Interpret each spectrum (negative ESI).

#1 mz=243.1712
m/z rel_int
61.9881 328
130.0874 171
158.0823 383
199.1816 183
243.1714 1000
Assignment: The ion is C12H23N2O3-. Estimated probability 0.97.
Peak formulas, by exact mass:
  243.1714: precursor
  199.1816: C11H23N2O-
  158.0823: C7H12NO3-
  130.0874: C6H12NO2-

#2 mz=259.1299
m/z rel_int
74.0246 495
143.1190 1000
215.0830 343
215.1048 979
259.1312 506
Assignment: Ion C11H19N2O5-, likely [M-H]- of C11H20N2O5; structure open. Estimated probability 1.00.
Peak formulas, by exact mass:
  259.1312: precursor
  143.1190: C7H15N2O-
  74.0246: C2H4NO2-
Possible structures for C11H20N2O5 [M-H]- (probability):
  CC(C)CC(NC=O)C(=O)NC(C(=O)O)C(C)O (in silico), p=9%
  CCC(C)C(NC=O)C(=O)NC(C(=O)O)C(C)O (in silico), p=8%
  other, p=83%

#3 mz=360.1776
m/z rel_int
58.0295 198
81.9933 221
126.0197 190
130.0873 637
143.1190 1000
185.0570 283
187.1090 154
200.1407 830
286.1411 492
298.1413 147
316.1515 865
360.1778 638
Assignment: The ion is C15H26N3O7-. Estimated probability 0.99.
Peak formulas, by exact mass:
  360.1778: precursor
  316.1515: C13H22N3O6-
  298.1413: C13H20N3O5-
  286.1411: C12H20N3O5-
  200.1407: C9H18N3O2-
  187.1090: C8H15N2O3-
  185.0570: C7H9N2O4-
  143.1190: C7H15N2O-
  130.0873: C6H12NO2-
  126.0197: C5H4NO3-
  81.9933: C3NO2-
  58.0295: C2H4NO-

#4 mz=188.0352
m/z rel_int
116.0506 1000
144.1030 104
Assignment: Ion C10H6NO3-, likely [M-H]- of C10H7NO3; structure open. Estimated probability 0.97.
Peak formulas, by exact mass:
  116.0506: C8H6N-
Possible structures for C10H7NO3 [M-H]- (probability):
  3-Indoleglyoxylic acid, O=C(O)C(=O)c1c[nH]c2ccccc12, p=34%
  other, p=66%

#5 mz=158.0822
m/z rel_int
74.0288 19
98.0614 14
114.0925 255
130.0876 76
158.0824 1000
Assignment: The ion is C7H12NO3-. Estimated probability 1.00.
Peak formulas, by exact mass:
  158.0824: precursor
  130.0876: C6H12NO2-
  114.0925: C6H12NO-
  98.0614: C5H8NO-

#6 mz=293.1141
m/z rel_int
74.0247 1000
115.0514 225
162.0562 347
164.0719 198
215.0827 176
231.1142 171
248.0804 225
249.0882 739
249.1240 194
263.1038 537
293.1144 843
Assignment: Ion C14H17N2O5-, likely [M-H]- of C14H18N2O5; structure open. Estimated probability 0.93.
Peak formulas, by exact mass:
  293.1144: precursor
  263.1038: C13H15N2O4-
  249.1240: C13H17N2O3-
  249.0882: C12H13N2O4-
  248.0804: C12H12N2O4-•
  231.1142: C13H15N2O2-
  215.0827: C12H11N2O2-
  164.0719: C9H10NO2-
  162.0562: C9H8NO2-
  115.0514: C4H7N2O2-
  74.0247: C2H4NO2-

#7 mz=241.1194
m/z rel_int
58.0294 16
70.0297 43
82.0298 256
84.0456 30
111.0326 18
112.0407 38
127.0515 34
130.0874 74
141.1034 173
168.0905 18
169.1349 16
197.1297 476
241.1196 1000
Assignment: The ion is C11H17N2O4-. Class: Carboxylic acids and derivatives. Estimated probability 1.00.
Peak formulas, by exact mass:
  241.1196: precursor
  197.1297: C10H17N2O2-
  141.1034: C7H13N2O-
  130.0874: C6H12NO2-
  127.0515: C5H7N2O2-
  112.0407: C5H6NO2-
  84.0456: C4H6NO-
  82.0298: C4H4NO-
  70.0297: C3H4NO-

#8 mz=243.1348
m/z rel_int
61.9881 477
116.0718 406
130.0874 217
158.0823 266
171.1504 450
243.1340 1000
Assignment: The ion is C11H19N2O4-. Class: Carboxylic acids and derivatives. Estimated probability 0.95.
Peak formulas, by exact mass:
  243.1340: precursor
  171.1504: C9H19N2O-
  158.0823: C7H12NO3-
  130.0874: C6H12NO2-
  116.0718: C5H10NO2-

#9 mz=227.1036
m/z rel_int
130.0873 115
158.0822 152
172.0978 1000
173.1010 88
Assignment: Level 4: C10H16N2O4 | [M-H]-.
Peak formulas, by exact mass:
  172.0978: C8H14NO3-
  158.0822: C7H12NO3-
  130.0873: C6H12NO2-

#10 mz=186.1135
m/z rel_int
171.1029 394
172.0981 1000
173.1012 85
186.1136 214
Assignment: Ion C9H16NO3-, likely [M-H]- of C9H17NO3; structure open. Estimated probability 0.90.
Peak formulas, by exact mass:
  186.1136: precursor
  172.0981: C8H14NO3-

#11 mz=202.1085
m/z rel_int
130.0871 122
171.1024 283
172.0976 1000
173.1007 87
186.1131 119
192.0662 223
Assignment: Ion C9H16NO4-, likely [M-H]- of C9H17NO4; structure open. Estimated probability 0.95.
Peak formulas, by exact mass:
  172.0976: C8H14NO3-
  130.0871: C6H12NO2-

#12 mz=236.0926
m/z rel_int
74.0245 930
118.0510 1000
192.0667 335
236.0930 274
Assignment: C12H15NO4, seen as [M-H]-; assigned to phenylacetylthreonine, CC(O)C(NC(=O)Cc1ccccc1)C(=O)O. Estimated probability 0.93.
Peak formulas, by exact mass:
  236.0930: precursor
  192.0667: C10H10NO3-
  118.0510: C4H8NO3- (piece *NC(C(=O)O)C(C)O)
  74.0245: C2H4NO2- glycinate
Possible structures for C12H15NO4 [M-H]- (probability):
  phenylacetylthreonine, CC(O)C(NC(=O)Cc1ccccc1)C(=O)O, p=93%
  other, p=7%
